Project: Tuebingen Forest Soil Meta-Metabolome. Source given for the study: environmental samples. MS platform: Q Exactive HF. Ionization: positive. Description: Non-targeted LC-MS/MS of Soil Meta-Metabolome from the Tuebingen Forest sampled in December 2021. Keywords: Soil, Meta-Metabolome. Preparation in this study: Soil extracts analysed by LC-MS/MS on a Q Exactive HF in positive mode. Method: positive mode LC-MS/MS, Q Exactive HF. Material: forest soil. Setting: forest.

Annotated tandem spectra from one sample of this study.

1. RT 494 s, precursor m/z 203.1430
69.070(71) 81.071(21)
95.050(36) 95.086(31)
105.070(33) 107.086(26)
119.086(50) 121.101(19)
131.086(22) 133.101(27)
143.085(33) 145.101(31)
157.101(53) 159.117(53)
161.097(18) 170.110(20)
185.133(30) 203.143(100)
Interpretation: The ion is C14H19O+.
Peak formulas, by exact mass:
69.070 C5H9+
81.071 C6H9+
95.050 C6H7O+
95.086 C7H11+
105.070 C8H9+ loss of C6H10O
107.086 C8H11+ loss of C6H8O
119.086 C9H11+ loss of C5H8O
131.086 C10H11+ loss of C4H8O
143.085 C11H11+ loss of C3H8O
145.101 C11H13+ loss of C3H6O
157.101 C12H13+ loss of C2H6O
159.117 C12H15+ loss of C2H4O
161.097 C11H13O+ loss of C3H6
170.110 C13H14+•
185.133 C14H17+ loss of H2O
203.143 precursor

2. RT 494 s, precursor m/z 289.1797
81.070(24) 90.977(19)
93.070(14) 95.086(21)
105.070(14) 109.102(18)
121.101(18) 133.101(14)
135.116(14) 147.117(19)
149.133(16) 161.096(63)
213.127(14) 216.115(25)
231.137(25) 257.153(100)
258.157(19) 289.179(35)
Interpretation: The ion is C18H25O3+.
Peak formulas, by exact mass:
81.070 C6H9+
93.070 C7H9+
95.086 C7H11+
105.070 C8H9+
109.102 C8H13+
147.117 C11H15+
149.133 C11H17+
161.096 C11H13O+
213.127 C15H17O+ loss of C3H8O2
216.115 C14H16O2+•
231.137 C15H19O2+ loss of C3H6O
257.153 C17H21O2+ loss of CH4O
289.179 precursor

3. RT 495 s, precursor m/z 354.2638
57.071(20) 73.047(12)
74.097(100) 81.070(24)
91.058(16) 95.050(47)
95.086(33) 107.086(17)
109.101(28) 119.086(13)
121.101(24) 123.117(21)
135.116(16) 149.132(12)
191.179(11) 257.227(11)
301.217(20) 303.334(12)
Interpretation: The ion is C20H36NO4+.
Peak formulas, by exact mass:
57.071 C4H9+
81.070 C6H9+
95.050 C6H7O+
95.086 C7H11+
107.086 C8H11+
109.101 C8H13+
119.086 C9H11+
123.117 C9H15+
149.132 C11H17+
191.179 C14H23+
257.227 C19H29+ loss of CH7NO4
301.217 C20H29O2+ loss of 2 H2O + NH3

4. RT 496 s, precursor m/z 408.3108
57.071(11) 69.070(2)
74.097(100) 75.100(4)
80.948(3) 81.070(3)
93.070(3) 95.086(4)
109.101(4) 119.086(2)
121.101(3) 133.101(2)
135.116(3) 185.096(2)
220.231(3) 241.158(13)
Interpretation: The ion is C24H42NO4+.
Peak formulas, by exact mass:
57.071 C4H9+
74.097 C4H12N+
95.086 C7H11+

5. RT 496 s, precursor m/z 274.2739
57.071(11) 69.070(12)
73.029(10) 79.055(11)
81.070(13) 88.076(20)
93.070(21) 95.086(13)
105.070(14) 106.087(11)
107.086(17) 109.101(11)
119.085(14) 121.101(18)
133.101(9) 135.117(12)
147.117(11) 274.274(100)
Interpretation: The ion is C16H36NO2+.
Peak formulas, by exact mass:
57.071 C4H9+
69.070 C5H9+
73.029 C3H5O2+
79.055 C6H7+
81.070 C6H9+
93.070 C7H9+
95.086 C7H11+
107.086 C8H11+
109.101 C8H13+
274.274 precursor

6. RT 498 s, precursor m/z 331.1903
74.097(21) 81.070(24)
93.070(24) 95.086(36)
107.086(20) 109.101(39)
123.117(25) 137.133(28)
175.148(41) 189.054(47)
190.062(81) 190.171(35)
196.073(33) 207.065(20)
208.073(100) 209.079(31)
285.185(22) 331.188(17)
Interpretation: The ion is C20H27O4+.
Peak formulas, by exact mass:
81.070 C6H9+
93.070 C7H9+
95.086 C7H11+
107.086 C8H11+
109.101 C8H13+
123.117 C9H15+
137.133 C10H17+
175.148 C13H19+
189.054 C11H9O3+
190.062 C11H10O3+•
190.171 C14H22+•
196.073 C10H12O4+•
207.065 C11H11O4+
208.073 C11H12O4+•
285.185 C19H25O2+ loss of CH2O2
331.188 precursor
Chance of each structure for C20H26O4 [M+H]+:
0.21 17-hydroxyjolkinolide A, CC1(C)CCCC2(C)C1CCC13OC1C1=C(CO)C(=O)OC1=CC23
0.04 CC(C=CC1=C(C)CCCC1(C)C)=CC=CC(=CC(=O)O)C(=O)O (in silico)
0.75 other

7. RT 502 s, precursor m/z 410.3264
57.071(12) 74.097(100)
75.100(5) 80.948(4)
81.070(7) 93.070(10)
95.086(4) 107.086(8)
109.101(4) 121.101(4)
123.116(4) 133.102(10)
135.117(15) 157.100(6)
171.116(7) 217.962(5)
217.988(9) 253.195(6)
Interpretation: The ion is C24H44NO4+.
Peak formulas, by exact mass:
57.071 C4H9+
81.070 C6H9+
93.070 C7H9+
95.086 C7H11+
107.086 C8H11+
109.101 C8H13+
171.116 C13H15+

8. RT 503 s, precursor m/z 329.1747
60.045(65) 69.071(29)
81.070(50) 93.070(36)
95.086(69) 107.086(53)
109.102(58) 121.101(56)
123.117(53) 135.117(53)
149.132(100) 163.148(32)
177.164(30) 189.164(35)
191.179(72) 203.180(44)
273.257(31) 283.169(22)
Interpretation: The ion is C20H25O4+.
Peak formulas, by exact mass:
69.071 C5H9+
81.070 C6H9+
93.070 C7H9+
95.086 C7H11+
107.086 C8H11+
109.102 C8H13+
123.117 C9H15+
149.132 C11H17+
163.148 C12H19+
177.164 C13H21+
189.164 C14H21+
283.169 C19H23O2+ loss of CH2O2

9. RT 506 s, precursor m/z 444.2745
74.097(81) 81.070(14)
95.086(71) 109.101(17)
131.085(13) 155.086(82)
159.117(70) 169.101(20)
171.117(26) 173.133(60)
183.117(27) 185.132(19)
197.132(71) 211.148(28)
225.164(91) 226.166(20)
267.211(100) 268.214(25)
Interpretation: The ion is C26H38NO5+.
Peak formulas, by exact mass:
74.097 C4H12N+
81.070 C6H9+
95.086 C7H11+
109.101 C8H13+
131.085 C10H11+
155.086 C12H11+
159.117 C12H15+
169.101 C13H13+
171.117 C13H15+
173.133 C13H17+
183.117 C14H15+
185.132 C14H17+
197.132 C15H17+
211.148 C16H19+
225.164 C17H21+
267.211 C20H27+

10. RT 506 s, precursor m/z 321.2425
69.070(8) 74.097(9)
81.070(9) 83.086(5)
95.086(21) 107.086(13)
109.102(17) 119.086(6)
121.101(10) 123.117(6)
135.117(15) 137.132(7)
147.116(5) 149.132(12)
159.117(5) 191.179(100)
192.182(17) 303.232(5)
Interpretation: Likely formula C20H32O3 ([M+H]+, ion C20H33O3+).
Peak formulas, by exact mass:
69.070 C5H9+
81.070 C6H9+
83.086 C6H11+
95.086 C7H11+
107.086 C8H11+
109.102 C8H13+
119.086 C9H11+
123.117 C9H15+
137.132 C10H17+
147.116 C11H15+
149.132 C11H17+
159.117 C12H15+
191.179 C14H23+
303.232 C20H31O2+ loss of H2O

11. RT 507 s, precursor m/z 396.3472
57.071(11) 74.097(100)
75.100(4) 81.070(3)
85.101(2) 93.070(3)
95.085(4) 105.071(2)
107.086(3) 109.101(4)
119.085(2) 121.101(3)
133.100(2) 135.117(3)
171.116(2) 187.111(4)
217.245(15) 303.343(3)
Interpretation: The ion is C24H46NO3+.
Peak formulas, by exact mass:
57.071 C4H9+
95.085 C7H11+

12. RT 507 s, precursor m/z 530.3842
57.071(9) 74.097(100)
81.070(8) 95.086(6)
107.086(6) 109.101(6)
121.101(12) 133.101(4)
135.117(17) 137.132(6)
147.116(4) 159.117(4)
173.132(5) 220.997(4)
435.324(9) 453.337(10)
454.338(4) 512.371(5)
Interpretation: The ion is C32H52NO5+.
Peak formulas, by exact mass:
57.071 C4H9+
81.070 C6H9+
95.086 C7H11+
107.086 C8H11+
109.101 C8H13+
137.132 C10H17+
147.116 C11H15+
173.132 C13H17+
453.337 C30H45O3+ loss of C2H7NO2

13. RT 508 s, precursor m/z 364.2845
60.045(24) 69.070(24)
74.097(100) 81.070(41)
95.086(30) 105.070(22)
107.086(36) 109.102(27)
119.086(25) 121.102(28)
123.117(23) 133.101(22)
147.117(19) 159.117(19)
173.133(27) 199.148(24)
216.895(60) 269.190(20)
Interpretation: The ion is C22H38NO3+.
Peak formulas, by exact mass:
60.045 C2H6NO+
69.070 C5H9+
74.097 C4H12N+
81.070 C6H9+
95.086 C7H11+
105.070 C8H9+
107.086 C8H11+
109.102 C8H13+
119.086 C9H11+
123.117 C9H15+
147.117 C11H15+
159.117 C12H15+
173.133 C13H17+
199.148 C15H19+
269.190 C19H25O+ loss of C3H13NO2

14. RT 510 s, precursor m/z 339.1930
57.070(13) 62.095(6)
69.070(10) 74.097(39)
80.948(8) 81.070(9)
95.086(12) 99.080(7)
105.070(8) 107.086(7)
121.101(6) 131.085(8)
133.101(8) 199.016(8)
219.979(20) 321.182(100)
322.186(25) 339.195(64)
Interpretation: Likely formula C20H28O3 ([M+Na]+, ion C20H28NaO3+).
Peak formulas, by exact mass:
57.070 C4H9+
69.070 C5H9+
81.070 C6H9+
95.086 C7H11+
99.080 C6H11O+
105.070 C8H9+
107.086 C8H11+
131.085 C10H11+
321.182 C20H26NaO2+ loss of H2O
339.195 precursor
Chance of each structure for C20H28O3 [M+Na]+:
0.18 CC(C)(O)c1ccc2c(c1)CCC1C(C)(C(=O)O)CCCC21C
0.06 CC1CCC2CC3=C(C(=O)O)C(C=O)CC31C2(C)C1CCCC1
0.04 CC(C)c1ccc2c(c1)C(O)CC1C(C)(C(=O)O)CCCC21C
0.72 other

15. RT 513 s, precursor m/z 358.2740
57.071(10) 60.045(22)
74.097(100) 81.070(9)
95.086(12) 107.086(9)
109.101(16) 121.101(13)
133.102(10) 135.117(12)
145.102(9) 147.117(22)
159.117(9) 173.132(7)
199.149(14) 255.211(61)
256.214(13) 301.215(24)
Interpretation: The ion is C23H36NO2+.
Peak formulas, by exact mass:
57.071 C4H9+
60.045 C2H6NO+
74.097 C4H12N+
81.070 C6H9+
95.086 C7H11+
107.086 C8H11+
109.101 C8H13+
145.102 C11H13+
147.117 C11H15+
159.117 C12H15+
173.132 C13H17+
199.149 C15H19+
255.211 C19H27+

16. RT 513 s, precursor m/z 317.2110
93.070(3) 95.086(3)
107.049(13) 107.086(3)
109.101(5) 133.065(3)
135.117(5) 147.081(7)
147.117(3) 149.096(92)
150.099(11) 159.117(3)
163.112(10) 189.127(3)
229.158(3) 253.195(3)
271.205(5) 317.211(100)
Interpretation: Likely formula C20H28O3 ([M+H]+, ion C20H29O3+). Class: Prenol lipids.
Peak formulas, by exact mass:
107.049 C7H7O+
109.101 C8H13+
147.081 C10H11O+
149.096 C10H13O+
163.112 C11H15O+
271.205 C19H27O+ loss of CH2O2
317.211 precursor
Chance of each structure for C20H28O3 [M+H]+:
0.31 CC(C)C1C=CC2=C(CCC3C(C)(C(=O)O)CCCC23C)C1=O
0.13 C=CC1(C)CC2CCC3C(C)(C(=O)O)CCCC3(C)C2=CC1=O
0.11 CC(C)C1=CC2=CCC3C(C)(C(=O)O)CCCC3(C)C2CC1=O
0.07 C=C1C(=O)C23CCC1CC2C1(C)CCCC(C)(C(=O)O)C1CC3
0.04 CC1=CC23CCC4C(C)(C(=O)O)CCCC4(C)C2CC1C(=O)C3
0.34 other

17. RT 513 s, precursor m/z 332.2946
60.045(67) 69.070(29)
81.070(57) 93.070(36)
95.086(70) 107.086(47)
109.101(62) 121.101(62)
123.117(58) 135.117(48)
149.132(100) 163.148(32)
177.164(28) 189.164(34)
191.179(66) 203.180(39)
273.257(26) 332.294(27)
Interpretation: The ion is C22H38NO+.
Peak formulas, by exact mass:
60.045 C2H6NO+
69.070 C5H9+
81.070 C6H9+
93.070 C7H9+
95.086 C7H11+
107.086 C8H11+
109.101 C8H13+
123.117 C9H15+
149.132 C11H17+
163.148 C12H19+
177.164 C13H21+
189.164 C14H21+
191.179 C14H23+
203.180 C15H23+
273.257 C20H33+ loss of C2H5NO
332.294 precursor

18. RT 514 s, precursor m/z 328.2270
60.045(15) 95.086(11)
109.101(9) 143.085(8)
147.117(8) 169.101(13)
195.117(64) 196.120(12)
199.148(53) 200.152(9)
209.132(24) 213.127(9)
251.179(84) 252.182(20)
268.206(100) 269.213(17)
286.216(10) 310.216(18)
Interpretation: The ion is C21H30NO2+.
Peak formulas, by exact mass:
60.045 C2H6NO+
95.086 C7H11+
109.101 C8H13+
143.085 C11H11+
147.117 C11H15+
169.101 C13H13+
195.117 C15H15+
199.148 C15H19+
209.132 C16H17+
213.127 C15H17O+
251.179 C19H23+ loss of C2H7NO2
268.206 C19H26N+ loss of C2H4O2
310.216 C21H28NO+ loss of H2O

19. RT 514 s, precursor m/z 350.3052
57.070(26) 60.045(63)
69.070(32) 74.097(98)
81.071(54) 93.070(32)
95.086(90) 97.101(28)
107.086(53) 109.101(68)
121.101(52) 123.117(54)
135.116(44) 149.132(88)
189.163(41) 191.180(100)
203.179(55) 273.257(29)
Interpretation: The ion is C22H40NO2+. Class: Prenol lipids.
Peak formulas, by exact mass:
57.070 C4H9+
69.070 C5H9+
81.071 C6H9+
93.070 C7H9+
95.086 C7H11+
97.101 C7H13+
107.086 C8H11+
109.101 C8H13+
123.117 C9H15+
149.132 C11H17+
191.180 C14H23+
203.179 C15H23+
273.257 C20H33+ loss of C2H7NO2

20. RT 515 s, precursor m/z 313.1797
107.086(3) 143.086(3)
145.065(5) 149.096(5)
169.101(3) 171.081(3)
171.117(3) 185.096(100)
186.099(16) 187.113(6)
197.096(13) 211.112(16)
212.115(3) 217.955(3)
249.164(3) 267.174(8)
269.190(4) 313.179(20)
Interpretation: Level 3: related to the [M+H]+ ion of 1,4a-dimethyl-9-oxo-7-propan-2-yl-3,4,10,10a-tetrahydro-2H-phenanthrene-1-carboxylic acid, CC(C)c1ccc2c(c1)C(=O)CC1C(C)(C(=O)O)CCCC21C, with -H2 (-2.0157 Da). Ion C20H25O3+, neutral C20H24O3. Probably two fewer hydrogens (one more ring or double bond); the site is not known. The link is tentative.
Peak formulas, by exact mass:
107.086 C8H11+
145.065 C10H9O+
171.081 C12H11O+
171.117 C13H15+
185.096 C13H13O+
187.113 C13H15O+
197.096 C14H13O+
211.112 C15H15O+
249.164 C19H21+ loss of CH2O2 + H2O
267.174 C19H23O+ loss of CH2O2
269.190 C19H25O+ loss of CO2
313.179 precursor

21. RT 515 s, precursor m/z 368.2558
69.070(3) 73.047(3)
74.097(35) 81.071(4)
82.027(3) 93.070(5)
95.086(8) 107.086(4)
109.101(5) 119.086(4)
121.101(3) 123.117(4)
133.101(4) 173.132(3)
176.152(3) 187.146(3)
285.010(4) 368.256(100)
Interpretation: The ion is C22H35NNaO2+. Class: Prenol lipids. Another ion of the same compound would help confirm this.
Peak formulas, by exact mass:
69.070 C5H9+
74.097 C4H12N+
81.071 C6H9+
82.027 C2H5NNaO+
93.070 C7H9+
95.086 C7H11+
107.086 C8H11+
109.101 C8H13+
119.086 C9H11+
123.117 C9H15+
173.132 C13H17+
368.256 precursor

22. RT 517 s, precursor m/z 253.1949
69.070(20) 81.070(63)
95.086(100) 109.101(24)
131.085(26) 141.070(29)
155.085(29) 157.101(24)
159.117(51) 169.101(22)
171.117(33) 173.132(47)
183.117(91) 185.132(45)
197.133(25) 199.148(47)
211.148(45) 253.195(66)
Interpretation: The ion is C19H25+.
Peak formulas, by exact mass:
69.070 C5H9+
81.070 C6H9+
95.086 C7H11+
109.101 C8H13+
131.085 C10H11+
141.070 C11H9+
155.085 C12H11+ loss of C7H14
157.101 C12H13+ loss of C7H12
159.117 C12H15+ loss of C7H10
169.101 C13H13+ loss of C6H12
171.117 C13H15+ loss of C6H10
173.132 C13H17+ loss of C6H8
183.117 C14H15+ loss of C5H10
185.132 C14H17+ loss of C5H8
197.133 C15H17+ loss of C4H8
199.148 C15H19+ loss of C4H6
211.148 C16H19+ loss of C3H6
253.195 precursor

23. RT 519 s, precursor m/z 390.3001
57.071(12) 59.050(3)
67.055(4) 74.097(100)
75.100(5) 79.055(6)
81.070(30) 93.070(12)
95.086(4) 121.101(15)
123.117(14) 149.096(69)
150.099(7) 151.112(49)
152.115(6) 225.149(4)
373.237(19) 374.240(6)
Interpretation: The ion is C24H40NO3+.
Peak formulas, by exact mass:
57.071 C4H9+
74.097 C4H12N+
79.055 C6H7+
81.070 C6H9+
93.070 C7H9+
123.117 C9H15+
149.096 C10H13O+
151.112 C10H15O+
225.149 C13H21O3+

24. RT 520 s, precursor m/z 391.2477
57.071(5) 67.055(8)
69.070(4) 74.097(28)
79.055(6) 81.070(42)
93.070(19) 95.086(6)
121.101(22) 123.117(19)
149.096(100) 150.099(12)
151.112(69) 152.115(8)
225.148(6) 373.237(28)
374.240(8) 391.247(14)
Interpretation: Tentative composition C23H35O5+.
Peak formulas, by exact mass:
57.071 C4H9+
67.055 C5H7+
79.055 C6H7+
81.070 C6H9+
93.070 C7H9+
95.086 C7H11+
123.117 C9H15+
149.096 C10H13O+
151.112 C10H15O+
225.148 C13H21O3+
373.237 C23H33O4+ loss of H2O
391.247 precursor

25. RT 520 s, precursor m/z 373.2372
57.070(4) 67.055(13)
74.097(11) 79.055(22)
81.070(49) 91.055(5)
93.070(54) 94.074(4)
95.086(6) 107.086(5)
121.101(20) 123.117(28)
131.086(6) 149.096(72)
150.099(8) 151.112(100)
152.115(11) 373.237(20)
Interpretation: The ion is C23H33O4+.
Peak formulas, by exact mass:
67.055 C5H7+
79.055 C6H7+
81.070 C6H9+
91.055 C7H7+
93.070 C7H9+
95.086 C7H11+
107.086 C8H11+
123.117 C9H15+
131.086 C10H11+
149.096 C10H13O+
151.112 C10H15O+
373.237 precursor

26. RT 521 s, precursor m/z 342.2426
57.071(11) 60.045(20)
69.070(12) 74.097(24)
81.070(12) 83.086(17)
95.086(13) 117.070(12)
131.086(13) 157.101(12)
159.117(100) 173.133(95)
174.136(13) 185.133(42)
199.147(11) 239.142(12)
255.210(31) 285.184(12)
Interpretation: Likely formula C22H31NO2 ([M+H]+, ion C22H32NO2+). Class: Prenol lipids.
Peak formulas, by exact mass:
57.071 C4H9+
60.045 C2H6NO+
69.070 C5H9+
74.097 C4H12N+
81.070 C6H9+
83.086 C6H11+
95.086 C7H11+
117.070 C9H9+
131.086 C10H11+
157.101 C12H13+
159.117 C12H15+
173.133 C13H17+
185.133 C14H17+
239.142 C17H19O+
255.210 C19H27+ loss of C3H5NO2
285.184 C19H25O2+ loss of C3H7N
Chance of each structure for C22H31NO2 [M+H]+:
0.12 CC(=O)NC(=O)C1(C)CCCC2(C)c3ccc(C(C)C)cc3CCC12 (in silico)
0.88 other

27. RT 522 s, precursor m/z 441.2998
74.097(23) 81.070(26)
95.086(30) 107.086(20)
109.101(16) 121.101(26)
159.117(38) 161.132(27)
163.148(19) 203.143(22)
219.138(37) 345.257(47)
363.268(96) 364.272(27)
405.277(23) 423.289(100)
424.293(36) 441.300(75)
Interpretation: The ion is C28H41O4+.
Peak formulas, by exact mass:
81.070 C6H9+
95.086 C7H11+
107.086 C8H11+
109.101 C8H13+
159.117 C12H15+
161.132 C12H17+
163.148 C12H19+
203.143 C14H19O+
219.138 C14H19O2+
345.257 C26H33+ loss of C2H8O4
363.268 C26H35O+ loss of C2H6O3
423.289 C28H39O3+ loss of H2O
441.300 precursor

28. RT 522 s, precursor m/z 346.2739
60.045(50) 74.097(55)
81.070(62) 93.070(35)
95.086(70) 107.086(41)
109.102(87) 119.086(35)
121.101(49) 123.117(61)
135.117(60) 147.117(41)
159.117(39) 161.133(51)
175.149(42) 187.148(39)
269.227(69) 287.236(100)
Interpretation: The ion is C22H36NO2+. Class: Prenol lipids.
Peak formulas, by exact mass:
60.045 C2H6NO+
74.097 C4H12N+
81.070 C6H9+
93.070 C7H9+
95.086 C7H11+
107.086 C8H11+
109.102 C8H13+
119.086 C9H11+
123.117 C9H15+
147.117 C11H15+
159.117 C12H15+
161.133 C12H17+
175.149 C13H19+
187.148 C14H19+
269.227 C20H29+ loss of C2H7NO2
287.236 C20H31O+ loss of C2H5NO

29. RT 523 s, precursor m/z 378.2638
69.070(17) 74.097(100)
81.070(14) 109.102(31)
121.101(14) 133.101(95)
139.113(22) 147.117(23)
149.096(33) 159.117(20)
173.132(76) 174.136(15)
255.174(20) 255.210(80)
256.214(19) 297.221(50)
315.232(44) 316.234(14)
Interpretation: The ion is C22H36NO4+.
Peak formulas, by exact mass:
69.070 C5H9+
81.070 C6H9+
109.102 C8H13+
139.113 C9H15O+
147.117 C11H15+
149.096 C10H13O+
159.117 C12H15+
173.132 C13H17+
297.221 C21H29O+ loss of CH7NO3
315.232 C21H31O2+ loss of CH5NO2
